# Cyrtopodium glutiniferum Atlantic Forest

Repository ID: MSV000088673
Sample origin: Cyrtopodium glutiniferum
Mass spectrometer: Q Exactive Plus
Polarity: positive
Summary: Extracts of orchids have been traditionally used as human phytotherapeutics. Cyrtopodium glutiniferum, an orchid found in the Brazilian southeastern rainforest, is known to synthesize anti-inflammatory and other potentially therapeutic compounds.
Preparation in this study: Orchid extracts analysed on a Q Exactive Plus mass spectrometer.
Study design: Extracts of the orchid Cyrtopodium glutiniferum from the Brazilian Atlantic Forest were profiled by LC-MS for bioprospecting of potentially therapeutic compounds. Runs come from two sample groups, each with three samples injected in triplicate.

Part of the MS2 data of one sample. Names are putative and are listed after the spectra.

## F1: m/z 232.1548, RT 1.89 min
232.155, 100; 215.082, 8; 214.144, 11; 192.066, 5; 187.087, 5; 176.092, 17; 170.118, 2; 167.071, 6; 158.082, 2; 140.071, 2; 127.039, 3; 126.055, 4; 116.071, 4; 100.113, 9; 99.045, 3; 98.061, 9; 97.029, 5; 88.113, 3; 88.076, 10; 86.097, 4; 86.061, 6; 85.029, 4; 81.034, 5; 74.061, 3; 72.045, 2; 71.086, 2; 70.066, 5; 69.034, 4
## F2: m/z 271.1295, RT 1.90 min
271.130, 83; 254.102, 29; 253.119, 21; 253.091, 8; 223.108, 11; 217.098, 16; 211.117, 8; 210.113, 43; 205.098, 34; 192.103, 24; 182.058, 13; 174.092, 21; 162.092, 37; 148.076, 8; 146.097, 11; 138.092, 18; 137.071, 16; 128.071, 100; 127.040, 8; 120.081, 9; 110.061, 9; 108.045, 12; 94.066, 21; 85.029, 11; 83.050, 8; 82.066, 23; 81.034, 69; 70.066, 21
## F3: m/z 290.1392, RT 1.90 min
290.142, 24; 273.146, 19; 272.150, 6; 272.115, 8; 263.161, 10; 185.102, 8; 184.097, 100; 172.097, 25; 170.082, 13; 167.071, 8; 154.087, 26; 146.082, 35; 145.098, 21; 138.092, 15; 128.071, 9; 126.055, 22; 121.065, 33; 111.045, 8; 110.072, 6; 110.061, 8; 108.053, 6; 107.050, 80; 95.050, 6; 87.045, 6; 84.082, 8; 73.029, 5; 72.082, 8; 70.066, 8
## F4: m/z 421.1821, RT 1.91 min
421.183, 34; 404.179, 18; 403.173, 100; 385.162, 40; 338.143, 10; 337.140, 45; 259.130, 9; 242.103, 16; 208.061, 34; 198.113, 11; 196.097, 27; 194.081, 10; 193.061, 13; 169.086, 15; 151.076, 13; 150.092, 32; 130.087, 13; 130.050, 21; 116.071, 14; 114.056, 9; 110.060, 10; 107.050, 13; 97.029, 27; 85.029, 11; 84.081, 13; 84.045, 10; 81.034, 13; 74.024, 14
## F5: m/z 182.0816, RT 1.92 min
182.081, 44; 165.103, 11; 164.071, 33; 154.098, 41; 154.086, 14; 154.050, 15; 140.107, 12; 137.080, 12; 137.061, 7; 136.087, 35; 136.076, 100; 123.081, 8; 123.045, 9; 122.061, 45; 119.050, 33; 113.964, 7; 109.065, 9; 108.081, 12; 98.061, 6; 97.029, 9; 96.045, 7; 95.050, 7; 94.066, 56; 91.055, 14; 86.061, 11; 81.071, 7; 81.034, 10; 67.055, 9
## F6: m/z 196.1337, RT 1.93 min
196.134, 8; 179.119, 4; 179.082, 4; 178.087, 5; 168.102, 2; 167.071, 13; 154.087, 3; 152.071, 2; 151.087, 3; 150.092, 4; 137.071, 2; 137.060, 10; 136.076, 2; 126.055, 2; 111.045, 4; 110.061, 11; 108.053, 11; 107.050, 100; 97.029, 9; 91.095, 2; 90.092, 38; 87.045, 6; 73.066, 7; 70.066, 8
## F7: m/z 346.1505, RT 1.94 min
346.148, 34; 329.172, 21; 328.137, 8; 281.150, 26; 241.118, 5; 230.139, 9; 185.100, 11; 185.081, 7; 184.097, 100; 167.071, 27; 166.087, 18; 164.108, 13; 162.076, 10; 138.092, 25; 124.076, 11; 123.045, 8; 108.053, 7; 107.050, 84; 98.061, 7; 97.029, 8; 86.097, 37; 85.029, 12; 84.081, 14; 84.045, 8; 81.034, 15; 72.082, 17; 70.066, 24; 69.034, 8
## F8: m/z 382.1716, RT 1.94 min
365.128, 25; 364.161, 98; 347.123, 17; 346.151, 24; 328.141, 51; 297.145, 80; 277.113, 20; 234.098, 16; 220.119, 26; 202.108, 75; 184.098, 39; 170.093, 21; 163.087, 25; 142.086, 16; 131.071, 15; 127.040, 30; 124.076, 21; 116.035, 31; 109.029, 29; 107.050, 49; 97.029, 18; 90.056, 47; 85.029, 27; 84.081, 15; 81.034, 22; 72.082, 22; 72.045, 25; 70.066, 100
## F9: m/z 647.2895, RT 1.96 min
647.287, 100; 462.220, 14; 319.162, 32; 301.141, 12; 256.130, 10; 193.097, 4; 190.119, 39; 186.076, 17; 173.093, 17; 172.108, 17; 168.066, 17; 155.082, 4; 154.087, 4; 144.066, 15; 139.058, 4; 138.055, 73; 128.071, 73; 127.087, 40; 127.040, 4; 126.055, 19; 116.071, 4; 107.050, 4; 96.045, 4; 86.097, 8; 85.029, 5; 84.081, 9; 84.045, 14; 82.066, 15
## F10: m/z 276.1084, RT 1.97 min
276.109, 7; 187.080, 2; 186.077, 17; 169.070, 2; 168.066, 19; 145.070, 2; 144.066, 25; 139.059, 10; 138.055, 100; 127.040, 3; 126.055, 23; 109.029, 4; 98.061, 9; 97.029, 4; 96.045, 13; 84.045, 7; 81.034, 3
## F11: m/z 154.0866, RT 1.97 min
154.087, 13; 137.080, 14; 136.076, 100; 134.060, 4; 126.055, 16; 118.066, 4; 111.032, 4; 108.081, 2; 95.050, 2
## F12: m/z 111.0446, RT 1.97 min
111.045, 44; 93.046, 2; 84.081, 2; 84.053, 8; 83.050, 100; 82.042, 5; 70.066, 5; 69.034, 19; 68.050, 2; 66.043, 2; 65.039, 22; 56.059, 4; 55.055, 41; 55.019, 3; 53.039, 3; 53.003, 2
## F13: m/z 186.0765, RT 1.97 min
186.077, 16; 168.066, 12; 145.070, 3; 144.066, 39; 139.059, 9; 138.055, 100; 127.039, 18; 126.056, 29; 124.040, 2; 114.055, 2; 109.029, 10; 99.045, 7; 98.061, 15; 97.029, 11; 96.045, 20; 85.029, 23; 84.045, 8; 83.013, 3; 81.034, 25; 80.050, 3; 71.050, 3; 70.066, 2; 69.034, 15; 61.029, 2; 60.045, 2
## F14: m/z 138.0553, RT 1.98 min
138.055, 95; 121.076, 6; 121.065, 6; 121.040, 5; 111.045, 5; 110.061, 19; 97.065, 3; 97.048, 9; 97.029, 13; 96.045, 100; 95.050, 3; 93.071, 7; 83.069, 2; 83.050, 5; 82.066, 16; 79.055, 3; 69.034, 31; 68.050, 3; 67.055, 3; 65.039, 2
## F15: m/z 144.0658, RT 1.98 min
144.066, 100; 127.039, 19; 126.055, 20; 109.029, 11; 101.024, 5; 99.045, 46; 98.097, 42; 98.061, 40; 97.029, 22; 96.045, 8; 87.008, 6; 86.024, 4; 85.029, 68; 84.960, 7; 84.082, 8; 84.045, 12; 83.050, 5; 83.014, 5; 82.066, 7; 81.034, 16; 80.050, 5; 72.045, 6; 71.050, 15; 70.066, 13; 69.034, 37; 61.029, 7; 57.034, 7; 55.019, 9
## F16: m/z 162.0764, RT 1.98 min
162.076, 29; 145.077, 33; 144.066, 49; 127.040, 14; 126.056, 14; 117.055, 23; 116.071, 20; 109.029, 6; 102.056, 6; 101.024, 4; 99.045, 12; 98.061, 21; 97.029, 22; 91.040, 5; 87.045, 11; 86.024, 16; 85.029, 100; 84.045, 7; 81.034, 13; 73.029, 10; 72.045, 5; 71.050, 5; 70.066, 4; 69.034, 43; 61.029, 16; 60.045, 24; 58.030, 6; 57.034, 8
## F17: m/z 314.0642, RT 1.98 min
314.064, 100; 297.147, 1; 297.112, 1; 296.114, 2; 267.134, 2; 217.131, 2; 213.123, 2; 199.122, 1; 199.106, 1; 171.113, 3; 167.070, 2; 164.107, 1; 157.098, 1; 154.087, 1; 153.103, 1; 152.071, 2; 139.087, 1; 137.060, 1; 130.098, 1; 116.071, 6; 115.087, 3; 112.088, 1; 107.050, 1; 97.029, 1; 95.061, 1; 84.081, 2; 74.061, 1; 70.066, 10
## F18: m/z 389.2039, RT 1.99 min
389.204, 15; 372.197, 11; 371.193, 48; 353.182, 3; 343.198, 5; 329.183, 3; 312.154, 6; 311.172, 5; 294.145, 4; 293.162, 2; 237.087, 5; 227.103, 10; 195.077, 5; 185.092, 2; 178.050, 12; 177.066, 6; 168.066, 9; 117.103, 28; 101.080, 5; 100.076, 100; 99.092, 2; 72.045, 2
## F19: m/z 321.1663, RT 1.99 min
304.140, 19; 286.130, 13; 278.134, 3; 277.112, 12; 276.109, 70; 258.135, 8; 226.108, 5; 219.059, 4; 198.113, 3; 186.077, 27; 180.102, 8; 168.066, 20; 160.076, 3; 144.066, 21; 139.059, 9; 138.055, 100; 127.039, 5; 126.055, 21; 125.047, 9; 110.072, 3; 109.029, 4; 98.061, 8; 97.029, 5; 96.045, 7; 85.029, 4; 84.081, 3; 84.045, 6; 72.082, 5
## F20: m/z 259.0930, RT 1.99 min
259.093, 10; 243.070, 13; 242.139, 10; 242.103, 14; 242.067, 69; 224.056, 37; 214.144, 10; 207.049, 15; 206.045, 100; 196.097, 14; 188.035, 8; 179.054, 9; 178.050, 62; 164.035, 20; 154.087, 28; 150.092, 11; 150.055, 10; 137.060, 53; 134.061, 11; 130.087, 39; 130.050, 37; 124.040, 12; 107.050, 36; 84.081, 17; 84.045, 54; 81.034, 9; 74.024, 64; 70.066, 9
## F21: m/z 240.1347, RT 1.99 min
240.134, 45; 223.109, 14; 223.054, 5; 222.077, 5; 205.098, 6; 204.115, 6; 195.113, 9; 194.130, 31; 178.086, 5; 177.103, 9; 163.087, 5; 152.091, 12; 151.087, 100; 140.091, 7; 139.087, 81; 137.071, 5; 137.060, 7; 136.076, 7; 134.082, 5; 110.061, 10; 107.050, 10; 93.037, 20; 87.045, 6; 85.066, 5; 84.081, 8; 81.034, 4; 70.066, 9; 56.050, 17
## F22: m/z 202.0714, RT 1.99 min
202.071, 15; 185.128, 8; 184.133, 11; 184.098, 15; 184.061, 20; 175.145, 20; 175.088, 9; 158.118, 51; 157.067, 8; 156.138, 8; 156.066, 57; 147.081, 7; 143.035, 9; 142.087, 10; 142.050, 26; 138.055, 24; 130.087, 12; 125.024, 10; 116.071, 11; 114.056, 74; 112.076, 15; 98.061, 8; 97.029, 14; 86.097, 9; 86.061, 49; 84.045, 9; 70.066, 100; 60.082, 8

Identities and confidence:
F1 (232.1548): Composition C11H22NO4+; not identified further.
Assigned peaks: 69.034 C4H5O+; 70.066 C4H8N+; 71.086 C5H11+; 72.045 C3H6NO+; 74.061 C3H8NO+; 81.034 C5H5O+; 85.029 C4H5O2+; 86.061 C4H8NO+; 86.097 C5H12N+; 88.076 C4H10NO+; 88.113 C5H14N+; 97.029 C5H5O2+; 98.061 C5H8NO+; 99.045 C5H7O2+; 100.113 C6H14N+; 116.071 C5H10NO2+; 126.055 C6H8NO2+; 127.039 C6H7O3+; 158.082 C7H12NO3+ (loss of C4H10O); 170.118 C9H16NO2+ (loss of C2H6O2); 176.092 C7H14NO4+ (loss of C4H8); 214.144 C11H20NO3+ (loss of H2O); 232.155 precursor
F2 (271.1295): Composition C12H19N2O5+; not identified further. Confidence 0.97.
Assigned peaks: 70.066 C4H8N+; 81.034 C5H5O+; 82.066 C5H8N+; 83.050 C5H7O+; 85.029 C4H5O2+; 94.066 C6H8N+; 108.045 C6H6NO+; 110.061 C6H8NO+; 120.081 C8H10N+; 127.040 C6H7O3+; 128.071 C6H10NO2+; 137.071 C7H9N2O+; 138.092 C8H12NO+; 146.097 C10H12N+; 148.076 C9H10NO+; 162.092 C10H12NO+; 174.092 C11H12NO+ (loss of CH7NO4); 182.058 C9H10O4+•; 192.103 C11H14NO2+ (loss of CH5NO3); 205.098 C11H13N2O2+ (loss of CH6O3); 210.113 C11H16NO3+ (loss of CH3NO2); 217.098 C12H13N2O2+ (loss of 3 H2O); 223.108 C11H15N2O3+ (loss of CH4O2); 253.119 C12H17N2O4+ (loss of H2O); 271.130 precursor
F3 (290.1392): Composition C16H20NO4+; not identified further.
Assigned peaks: 70.066 C4H8N+; 72.082 C4H10N+; 73.029 C3H5O2+; 84.082 C5H10N+; 87.045 C4H7O2+; 95.050 C6H7O+; 107.050 C7H7O+; 110.061 C6H8NO+; 111.045 C6H7O2+; 121.065 C8H9O+; 126.055 C6H8NO2+; 128.071 C6H10NO2+; 138.092 C8H12NO+; 146.082 C6H12NO3+; 154.087 C8H12NO2+; 167.071 C9H11O3+; 170.082 C8H12NO3+; 172.097 C8H14NO3+; 184.097 C9H14NO3+; 290.142 precursor
F4 (421.1821): Formula only (level 4): C17H28N2O10, [M+H]+.
Assigned peaks: 74.024 C2H4NO2+; 81.034 C5H5O+; 84.045 C4H6NO+; 84.081 C5H10N+; 85.029 C4H5O2+; 97.029 C5H5O2+; 107.050 C7H7O+; 110.060 C6H8NO+; 114.056 C5H8NO2+; 116.071 C5H10NO2+; 130.050 C5H8NO3+; 130.087 C6H12NO2+; 150.092 C9H12NO+; 151.076 C9H11O2+; 193.061 C9H9N2O3+; 194.081 C10H12NO3+; 196.097 C10H14NO3+; 198.113 C10H16NO3+; 208.061 C10H10NO4+; 242.103 C11H16NO5+; 259.130 C11H19N2O5+; 385.162 C17H25N2O8+ (loss of 2 H2O); 403.173 C17H27N2O9+ (loss of H2O); 421.183 precursor
F5 (182.0816): Likely formula C9H11NO3 ([M+H]+, ion C9H12NO3+).
Structure candidates for C9H11NO3 [M+H]+, most likely first: Tyrosine, NC(Cc1ccc(O)cc1)C(=O)O (0.16); N-but-2-enoyl-N-formylbut-2-enamide, CC=CC(=O)N(C=O)C(=O)C=CC (0.05); other (0.79)
Assigned peaks: 67.055 C5H7+; 81.034 C5H5O+; 81.071 C6H9+; 86.061 C4H8NO+ (loss of C5H4O2); 91.055 C7H7+ (loss of C2H5NO3); 94.066 C6H8N+ (loss of C3H4O3); 95.050 C6H7O+ (loss of C3H5NO2); 96.045 C5H6NO+ (loss of C4H6O2); 97.029 C5H5O2+ (loss of C4H7NO); 98.061 C5H8NO+ (loss of C4H4O2); 108.081 C7H10N+ (loss of C2H2O3); 109.065 C7H9O+ (loss of C2H3NO2); 119.050 C8H7O+ (loss of CH5NO2); 122.061 C7H8NO+ (loss of C2H4O2); 123.045 C7H7O2+ (loss of C2H5NO); 123.081 C8H11O+ (loss of CHNO2); 136.076 C8H10NO+ (loss of CH2O2); 137.061 C8H9O2+ (loss of CH3NO); 154.050 C7H8NO3+ (loss of C2H4); 154.086 C8H12NO2+ (loss of CO); 164.071 C9H10NO2+ (loss of H2O); 182.081 precursor
F6 (196.1337): Composition C11H18NO2+; not identified further. Confidence 1.00.
Assigned peaks: 70.066 C4H8N+; 73.066 C4H9O+; 87.045 C4H7O2+; 90.092 C4H12NO+; 97.029 C5H5O2+ (loss of C6H13N); 107.050 C7H7O+ (loss of C4H11NO); 110.061 C6H8NO+ (loss of C5H10O); 137.060 C8H9O2+ (loss of C3H9N); 196.134 precursor
F7 (346.1505): Composition C15H24NO8+; not identified further. Confidence 0.93.
Assigned peaks: 69.034 C4H5O+; 70.066 C4H8N+; 72.082 C4H10N+; 81.034 C5H5O+; 84.045 C4H6NO+; 84.081 C5H10N+; 85.029 C4H5O2+; 86.097 C5H12N+; 97.029 C5H5O2+; 98.061 C5H8NO+; 107.050 C7H7O+; 123.045 C7H7O2+; 124.076 C7H10NO+; 138.092 C8H12NO+; 162.076 C6H12NO4+; 164.108 C10H14NO+; 166.087 C9H12NO2+; 167.071 C9H11O3+; 184.097 C9H14NO3+; 185.081 C9H13O4+; 230.139 C11H20NO4+; 346.148 precursor
F8 (382.1716): Likely formula C15H27NO10 ([M+H]+, ion C15H28NO10+).
Assigned peaks: 70.066 C4H8N+; 72.045 C3H6NO+; 72.082 C4H10N+; 81.034 C5H5O+; 84.081 C5H10N+; 85.029 C4H5O2+; 90.056 C3H8NO2+; 97.029 C5H5O2+; 107.050 C7H7O+; 109.029 C6H5O2+; 116.035 C4H6NO3+; 124.076 C7H10NO+; 127.040 C6H7O3+; 131.071 C6H11O3+; 142.086 C7H12NO2+; 184.098 C9H14NO3+; 202.108 C9H16NO4+; 220.119 C9H18NO5+; 234.098 C9H16NO6+; 328.141 C15H22NO7+ (loss of 3 H2O); 346.151 C15H24NO8+ (loss of 2 H2O); 364.161 C15H26NO9+ (loss of H2O)
F9 (647.2895): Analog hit: (NAM)-Aem(NH2) | CC(=O)NC1C(O)OC(CO)C(O)C1OC(C)C(=O)NC(C)C(=O)NC(CCC(=O)NC(CCCC(N)C(N)=O)C(=O)O)C(=O)O | [M+H]+ | delta -18.0106 | -H2O. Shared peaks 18, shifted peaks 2. Ion formula C26H43N6O13+. The formula is firmer than the structure.
Assigned peaks: 84.045 C4H6NO+; 116.071 C5H10NO2+; 126.055 C6H8NO2+; 127.087 C6H11N2O+; 128.071 C6H10NO2+; 138.055 C7H8NO2+; 144.066 C6H10NO3+; 155.082 C7H11N2O2+; 168.066 C8H10NO3+; 172.108 C7H14N3O2+; 173.093 C7H13N2O3+; 186.076 C8H12NO4+; 190.119 C7H16N3O3+; 256.130 C11H18N3O4+; 301.141 C13H21N2O6+; 462.220 C17H36NO13+; 647.287 precursor
F10 (276.1084): Composition C11H18NO7+; not identified further. Class: Organooxygen compounds. Confidence 1.00.
Assigned peaks: 84.045 C4H6NO+; 96.045 C5H6NO+; 97.029 C5H5O2+; 98.061 C5H8NO+; 109.029 C6H5O2+; 126.055 C6H8NO2+; 138.055 C7H8NO2+; 144.066 C6H10NO3+; 168.066 C8H10NO3+; 186.077 C8H12NO4+ (loss of C3H6O3); 276.109 precursor
F11 (154.0866): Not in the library, but it fragments like 5-acetyl-2,6-dimethyl-2,3-dihydro-1H-pyridin-4-one (CC(=O)C1=C(C)NC(C)CC1=O) offset by -14.0157 = -CH2. (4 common, 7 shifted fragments) Likely C8H11NO2, observed as [M+H]+. The scaffold is a hypothesis.
Assigned peaks: 95.050 C6H7O+ (loss of C2H5NO); 108.081 C7H10N+ (loss of CH2O2); 118.066 C8H8N+ (loss of 2 H2O); 136.076 C8H10NO+ (loss of H2O); 154.087 precursor
F12 (111.0446): Likely formula C6H6O2 ([M+H]+, ion C6H7O2+).
Structure candidates for C6H6O2 [M+H]+, most likely first: 2-Furanacetaldehyde, O=CCc1ccco1 (0.12); Hydroquinone, Oc1ccc(O)cc1 (0.05); Resorcinol, Oc1cccc(O)c1 (0.04); 2-(furan-3-yl)acetaldehyde, O=CCc1ccoc1 (0.03); other (0.76)
Assigned peaks: 55.055 C4H7+ (loss of C2O2); 65.039 C5H5+ (loss of CH2O2); 69.034 C4H5O+ (loss of C2H2O); 83.050 C5H7O+ (loss of CO); 111.045 precursor
F13 (186.0765): Composition C8H12NO4+; not identified further. Class: Organooxygen compounds. Confidence 1.00. Possibly an in-source product of F9.
Assigned peaks: 69.034 C4H5O+; 81.034 C5H5O+; 84.045 C4H6NO+; 85.029 C4H5O2+; 96.045 C5H6NO+ (loss of C3H6O3); 97.029 C5H5O2+ (loss of C3H7NO2); 98.061 C5H8NO+ (loss of C3H4O3); 99.045 C5H7O2+ (loss of C3H5NO2); 109.029 C6H5O2+ (loss of C2H7NO2); 126.056 C6H8NO2+ (loss of C2H4O2); 127.039 C6H7O3+ (loss of C2H5NO); 138.055 C7H8NO2+ (loss of CH4O2); 144.066 C6H10NO3+ (loss of C2H2O); 168.066 C8H10NO3+ (loss of H2O); 186.077 precursor
F14 (138.0553): Composition C7H8NO2+; not identified further. Possibly formed in the source. May be an in-source fragment of F9.
Assigned peaks: 69.034 C4H5O+ (loss of C3H3NO); 82.066 C5H8N+ (loss of C2O2); 83.050 C5H7O+ (loss of C2HNO); 96.045 C5H6NO+ (loss of C2H2O); 97.029 C5H5O2+ (loss of C2H3N); 110.061 C6H8NO+ (loss of CO); 111.045 C6H7O2+ (loss of HCN); 138.055 precursor
F15 (144.0658): Composition C6H10NO3+; not identified further. Possibly formed in the source. Confidence 0.99.
Assigned peaks: 55.019 C3H3O+ (loss of C3H7NO2); 57.034 C3H5O+ (loss of C3H5NO2); 61.029 C2H5O2+ (loss of C4H5NO); 69.034 C4H5O+ (loss of C2H5NO2); 70.066 C4H8N+ (loss of C2H2O3); 71.050 C4H7O+ (loss of C2H3NO2); 72.045 C3H6NO+ (loss of C3H4O2); 80.050 C5H6N+ (loss of CH2O2 + H2O); 81.034 C5H5O+ (loss of CH5NO2); 82.066 C5H8N+ (loss of CH2O3); 83.014 C4H3O2+ (loss of C2H7NO); 83.050 C5H7O+ (loss of CH3NO2); 84.045 C4H6NO+ (loss of C2H4O2); 85.029 C4H5O2+ (loss of C2H5NO); 86.024 C3H4NO2+ (loss of C3H6O); 87.008 C3H3O3+ (loss of C3H7N); 96.045 C5H6NO+ (loss of CH4O2); 97.029 C5H5O2+ (loss of CH5NO); 98.061 C5H8NO+ (loss of CH2O2); 99.045 C5H7O2+ (loss of CH3NO); 101.024 C4H5O3+ (loss of C2H5N); 109.029 C6H5O2+ (loss of H2O + NH3); 126.055 C6H8NO2+ (loss of H2O); 127.039 C6H7O3+ (loss of NH3); 144.066 precursor
F16 (162.0764): Composition C6H12NO4+; not identified further. Confidence 1.00.
Assigned peaks: 57.034 C3H5O+; 58.030 C2H4NO+; 60.045 C2H6NO+; 61.029 C2H5O2+; 69.034 C4H5O+ (loss of C2H7NO3); 70.066 C4H8N+ (loss of C2H4O4); 71.050 C4H7O+ (loss of C2H5NO3); 72.045 C3H6NO+ (loss of C3H6O3); 73.029 C3H5O2+ (loss of C3H7NO2); 81.034 C5H5O+ (loss of CH7NO3); 84.045 C4H6NO+ (loss of C2H6O3); 85.029 C4H5O2+ (loss of C2H7NO2); 86.024 C3H4NO2+ (loss of C3H8O2); 87.045 C4H7O2+ (loss of C2H5NO2); 91.040 C3H7O3+ (loss of C3H5NO); 97.029 C5H5O2+ (loss of CH7NO2); 98.061 C5H8NO+ (loss of CH2O2 + H2O); 99.045 C5H7O2+ (loss of CH5NO2); 101.024 C4H5O3+ (loss of C2H7NO); 102.056 C4H8NO2+ (loss of C2H4O2); 109.029 C6H5O2+ (loss of 2 H2O + NH3); 116.071 C5H10NO2+ (loss of CH2O2); 117.055 C5H9O3+ (loss of CH3NO); 126.056 C6H8NO2+ (loss of 2 H2O); 127.040 C6H7O3+ (loss of H2O + NH3); 144.066 C6H10NO3+ (loss of H2O); 162.076 precursor
F17 (314.0642): Composition C11H17KNO7+; not identified further. This ion alone may not settle the call.
Assigned peaks: 70.066 C4H8N+; 74.061 C3H8NO+; 84.081 C5H10N+; 97.029 C5H5O2+; 107.050 C7H7O+; 116.071 C5H10NO2+; 137.060 C8H9O2+; 152.071 C8H10NO2+; 154.087 C8H12NO2+; 167.070 C9H11O3+; 314.064 precursor
F18 (389.2039): Likely formula C16H28N4O7 ([M+H]+, ion C16H29N4O7+). Confidence 0.94.
Structure candidates for C16H28N4O7 [M+H]+, most likely first: CC(=O)NCCCNC(=O)CC(O)(CC(=O)NCCCNC(C)=O)C(=O)O (in silico) (0.21); other (0.79)
Assigned peaks: 100.076 C5H10NO+; 117.103 C5H13N2O+; 168.066 C8H10NO3+; 177.066 C9H9N2O2+; 178.050 C9H8NO3+; 195.077 C9H11N2O3+; 227.103 C10H15N2O4+; 311.172 C14H23N4O4+ (loss of C2H6O3); 371.193 C16H27N4O6+ (loss of H2O); 389.204 precursor
F19 (321.1663): Composition C13H25N2O7+; not identified further. Class: Organooxygen compounds. Confidence 1.00.
Assigned peaks: 72.082 C4H10N+; 84.045 C4H6NO+; 96.045 C5H6NO+; 97.029 C5H5O2+; 98.061 C5H8NO+; 109.029 C6H5O2+; 126.055 C6H8NO2+; 127.039 C6H7O3+; 138.055 C7H8NO2+; 144.066 C6H10NO3+; 168.066 C8H10NO3+; 180.102 C10H14NO2+; 186.077 C8H12NO4+; 226.108 C11H16NO4+ (loss of C2H9NO3); 258.135 C12H20NO5+ (loss of CH5NO2); 276.109 C11H18NO7+ (loss of C2H7N); 286.130 C13H20NO6+ (loss of H2O + NH3); 304.140 C13H22NO7+ (loss of NH3)
F20 (259.0930): Composition C10H15N2O6+; not identified further.
Assigned peaks: 70.066 C4H8N+; 74.024 C2H4NO2+; 81.034 C5H5O+; 84.045 C4H6NO+; 84.081 C5H10N+; 107.050 C7H7O+; 124.040 C6H6NO2+; 130.050 C5H8NO3+; 130.087 C6H12NO2+; 134.061 C8H8NO+; 137.060 C8H9O2+; 150.055 C8H8NO2+; 150.092 C9H12NO+; 154.087 C8H12NO2+; 164.035 C8H6NO3+ (loss of C2H9NO3); 178.050 C9H8NO3+ (loss of CH7NO3); 188.035 C10H6NO3+ (loss of H9NO3); 206.045 C10H8NO4+ (loss of 2 H2O + NH3); 224.056 C10H10NO5+ (loss of H2O + NH3); 242.067 C10H12NO6+ (loss of NH3); 259.093 precursor
F21 (240.1347): Best ion formula, uncertain: C11H18N3O3+. Confidence 0.88.
Assigned peaks: 56.050 C3H6N+; 70.066 C4H8N+; 81.034 C5H5O+; 84.081 C5H10N+; 85.066 C5H9O+; 87.045 C4H7O2+; 107.050 C7H7O+; 110.061 C6H8NO+; 134.082 C5H12NO3+; 136.076 C8H10NO+; 137.060 C8H9O2+; 137.071 C7H9N2O+; 139.087 C7H11N2O+; 151.087 C8H11N2O+ (loss of C3H7NO2); 163.087 C9H11N2O+ (loss of C2H7NO2); 177.103 C10H13N2O+ (loss of CH5NO2); 178.086 C10H12NO2+ (loss of CH6N2O); 194.130 C10H16N3O+ (loss of CH2O2); 195.113 C10H15N2O2+ (loss of CH3NO); 204.115 C11H14N3O+ (loss of 2 H2O); 205.098 C11H13N2O2+ (loss of H2O + NH3); 223.109 C11H15N2O3+ (loss of NH3); 240.134 precursor
F22 (202.0714): Likely formula C8H11NO5 ([M+H]+, ion C8H12NO5+). Confidence 0.87.
Structure candidates for C8H11NO5 [M+H]+, most likely first: 1-(2-carboxyacetyl)pyrrolidine-2-carboxylic acid, O=C(O)CC(=O)N1CCCC1C(=O)O (0.29); other (0.71)
Assigned peaks: 70.066 C4H8N+; 84.045 C4H6NO+; 86.061 C4H8NO+; 86.097 C5H12N+; 97.029 C5H5O2+; 98.061 C5H8NO+; 112.076 C6H10NO+ (loss of C2H2O4); 114.056 C5H8NO2+ (loss of C3H4O3); 116.071 C5H10NO2+ (loss of C3H2O3); 125.024 C6H5O3+ (loss of C2H7NO2); 130.087 C6H12NO2+ (loss of C2O3); 138.055 C7H8NO2+ (loss of CH2O2 + H2O); 142.050 C6H8NO3+ (loss of C2H4O2); 143.035 C6H7O4+ (loss of C2H5NO); 156.066 C7H10NO3+ (loss of CH2O2); 184.061 C8H10NO4+ (loss of H2O); 202.071 precursor
